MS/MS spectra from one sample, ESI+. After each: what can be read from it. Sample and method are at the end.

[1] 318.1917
107.084 99 C8H11+
135.079 248 C9H11O+
163.075 589 C10H11O2+
164.078 43
181.121 264 C11H17O2+
182.124 52
191.109 63
195.101 111
209.116 214 C12H17O3+
241.143 529 C13H21O4+ (C2H7NO2 lost)
242.148 104
255.129 73
269.137 999 C14H21O5+ (CH7NO lost)
270.142 82
301.165 51 C15H25O6+ (NH3 lost)
Call: Likely formula C15H24O6 ([M+NH4]+, ion C15H28NO6+). (p = 0.95). Elutes at 5.7 min.

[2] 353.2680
93.068 94
121.100 113 C9H13+
123.113 131
131.086 100 C10H11+
133.099 102
159.115 135
161.131 86 C12H17+
163.146 90
173.130 148
187.146 92
191.146 108
195.179 69
243.212 138
244.215 69
261.221 919 C18H29O+ (C3H8O3 lost)
262.228 219
268.119 83
279.233 211 C18H31O2+ (C3H6O2 lost)
290.161 67
305.122 85
335.261 98
353.269 999 precursor
Call: Ion formula C21H37O4+; adduct and structure open. (p = 1.00). Elutes at 6.9 min.

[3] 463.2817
81.063 63
95.084 85 C7H11+
97.064 60 C6H9O+
105.069 71 C8H9+
107.091 112
116.991 65
127.011 52
127.028 71
151.002 57
155.019 106
175.150 74
183.041 639 C5H12O5P+
201.050 120 C5H14O6P+
235.937 96
297.132 63
333.011 60
337.272 999 C21H37O3+
338.274 295
360.855 68
420.970 55
445.269 65 C23H42O6P+ (H2O lost)
460.216 71
Call: Likely formula C23H43O7P ([M+H]+, ion C23H44O7P+). Class: Glycerophospholipids. (p = 0.92). Elutes at 8.1 min.
Candidates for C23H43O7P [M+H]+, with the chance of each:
- CCCCCC=CCC=CCCCCCCCC(=O)OCC(O)COP(=O)(O)OCC (0.50)
- CCCCCC=CCC=CCCCCCCCC(=O)OCC(O)COP(=O)(OC)OC (in silico) (0.04)
- CCCCCC=CCC=CCCCCCCCC(=O)OC(CO)COP(=O)(O)OCC (in silico) (0.03)
- not listed (0.43)

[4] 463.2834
93.073 41
127.012 63
155.013 107
181.028 67
182.859 46
183.040 729 C5H12O5P+
201.050 100
227.027 42
251.022 41
263.239 70
337.275 999 C21H37O3+
338.278 262
362.139 42
370.143 53
419.034 48
445.269 83 C23H42O6P+ (H2O lost)
460.242 72
Call: Likely formula C23H43O7P ([M+H]+, ion C23H44O7P+). (p = 0.92). Elutes at 8.1 min.
Candidates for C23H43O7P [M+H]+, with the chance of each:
- CCCCCC=CCC=CCCCCCCCC(=O)OCC(O)COP(=O)(O)OCC (0.50)
- CCCCCC=CCC=CCCCCCCCC(=O)OCC(O)COP(=O)(OC)OC (in silico) (0.04)
- CCCCCC=CCC=CCCCCCCCC(=O)OC(CO)COP(=O)(O)OCC (in silico) (0.03)
- not listed (0.43)

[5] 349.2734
113.128 23
121.064 23 C8H9O+
122.076 51
123.079 27 C8H11O+
136.087 23
143.044 20
155.055 31
164.922 29
177.051 20
179.144 319 C12H19O+
199.145 27
211.104 28
216.019 21
243.137 23
293.170 23
296.093 23
314.895 23
322.124 27
325.093 40
330.143 40
331.262 54 C22H35O2+ (H2O lost)
349.274 999 precursor
Call: Ion formula C22H37O3+; adduct and structure open. (p = 0.98). Elutes at 8.3 min.
Candidates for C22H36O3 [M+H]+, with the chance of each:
- Anacardic acid, CCCCCCCCCCCCCCCc1cccc(O)c1C(=O)O (0.07)
- 15-(4-methoxyphenyl)pentadecanoic acid, COc1ccc(CCCCCCCCCCCCCCC(=O)O)cc1 (0.06)
- CCCC=Cc1oc(CCCCCCCCCCC(=O)O)c(C)c1C (0.06)
- 12,15-Epoxy-13,14-dimethyleicosa-10,12,14-trienoic acid, CCCCCc1oc(C=CCCCCCCCCC(=O)O)c(C)c1C (0.05)
- not listed (0.76)

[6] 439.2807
95.081 71
98.979 131
102.092 95
127.019 95
155.007 190
173.020 135 C3H10O6P+
183.041 234 C5H12O5P+
184.050 67
201.054 87
215.170 67
229.069 139
239.228 91
246.901 95
313.274 999 C19H37O3+
314.274 305
315.271 111
330.842 83
331.937 83
336.251 139
421.275 290
437.080 83
437.189 67
Call: Likely formula C21H43O7P ([M+H]+, ion C21H44O7P+). Class: Glycerophospholipids. (p = 0.91). Elutes at 8.6 min.
Candidates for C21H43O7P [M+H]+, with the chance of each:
- CCCCCCCCCCCCCCCC(=O)OCC(O)COP(=O)(O)OCC (0.38)
- CCCCCCCCCCCCCCCC(=O)OCC(O)COP(=O)(OC)OC (0.22)
- not listed (0.40)

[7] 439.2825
80.946 145
98.982 106
127.014 132 C2H8O4P+
155.008 64
183.034 251
201.053 191
201.197 136
283.261 123 C18H35O2+
288.924 89
313.272 999 C19H37O3+
314.280 276
323.113 72
330.924 111
340.322 55
356.926 77
363.027 72
413.829 94
421.268 230 C21H42O6P+ (H2O lost)
422.278 94
Call: Likely formula C21H43O7P ([M+H]+, ion C21H44O7P+). Class: Glycerophospholipids. (p = 0.96). Elutes at 8.6 min.
Candidates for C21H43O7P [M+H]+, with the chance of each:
- CCCCCCCCCCCCCCCC(=O)OCC(O)COP(=O)(O)OCC (0.48)
- CCCCCCCCCCCCCCCC(=O)OCC(O)COP(=O)(OC)OC (0.25)
- not listed (0.27)

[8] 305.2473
79.054 98 C6H7+
81.068 79
91.053 88 C7H7+
93.069 210 C7H9+
95.088 127
99.089 81
107.083 265
109.063 72 C7H9O+
109.102 100 C8H13+
121.101 478 C9H13+
135.117 476 C10H15+
149.132 342 C11H17+
150.123 91
151.139 100
161.137 72
163.152 148
175.152 122
177.165 100
223.119 67
259.206 129 C18H27O+ (C2H6O lost)
266.125 110
305.245 999 precursor
Call: Ion formula C20H33O2+; adduct and structure open. (p = 1.00). Elutes at 8.8 min.

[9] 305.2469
79.053 249 C6H7+
81.071 205
93.071 185 C7H9+
105.072 134
107.090 105
109.100 111 C8H13+
119.087 85 C9H11+
121.101 536 C9H13+
123.116 69 C9H15+
125.104 67
133.101 118 C10H13+
135.114 167
149.131 171 C11H17+
161.130 129
163.149 247 C12H19+
165.125 89
171.121 109
175.148 78 C13H19+
189.168 71
259.204 214 C18H27O+ (C2H6O lost)
263.205 71
305.247 999 precursor
Call: Ion formula C20H33O2+; adduct and structure open. (p = 1.00). Elutes at 8.8 min.

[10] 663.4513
121.107 76
153.104 86
283.262 86
296.898 82
307.118 86
327.076 356 C18H16O4P+
328.060 96
383.140 373 C22H24O4P+
439.202 396 C26H32O4P+
440.211 129
452.963 69
493.204 96
495.260 999 C30H40O4P+
496.277 277
536.809 79
546.647 99
551.323 155 C34H48O4P+
552.337 135
607.394 333 C38H56O4P+ (C4H8 lost)
608.394 79
661.477 303
663.452 475 precursor
Call: Likely formula C42H63O4P ([M+H]+, ion C42H64O4P+). Class: Organic phosphoric acids and derivatives. (p = 0.95). Elutes at 11.5 min.
Candidates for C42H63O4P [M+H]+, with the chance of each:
- Tris(2,4-di-tert-butylphenyl)phosphate, CC(C)(C)c1ccc(OP(=O)(Oc2ccc(C(C)(C)C)cc2C(C)(C)C)Oc2ccc(C(C)(C)C)cc2C(C)(C)C)c(C(C)(C)C)c1 (0.35)
- tris(2,6-ditert-butylphenyl) phosphate, CC(C)(C)c1cccc(C(C)(C)C)c1OP(=O)(Oc1c(C(C)(C)C)cccc1C(C)(C)C)Oc1c(C(C)(C)C)cccc1C(C)(C)C (0.06)
- tris(2,5-ditert-butylphenyl) phosphate, CC(C)(C)c1ccc(C(C)(C)C)c(OP(=O)(Oc2cc(C(C)(C)C)ccc2C(C)(C)C)Oc2cc(C(C)(C)C)ccc2C(C)(C)C)c1 (0.04)
- not listed (0.55)

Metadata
Organism or sample type: Citrus medica
Instrument: maXis 4G
Material: leaf
Extract: ethanol
Strain: Citron
Data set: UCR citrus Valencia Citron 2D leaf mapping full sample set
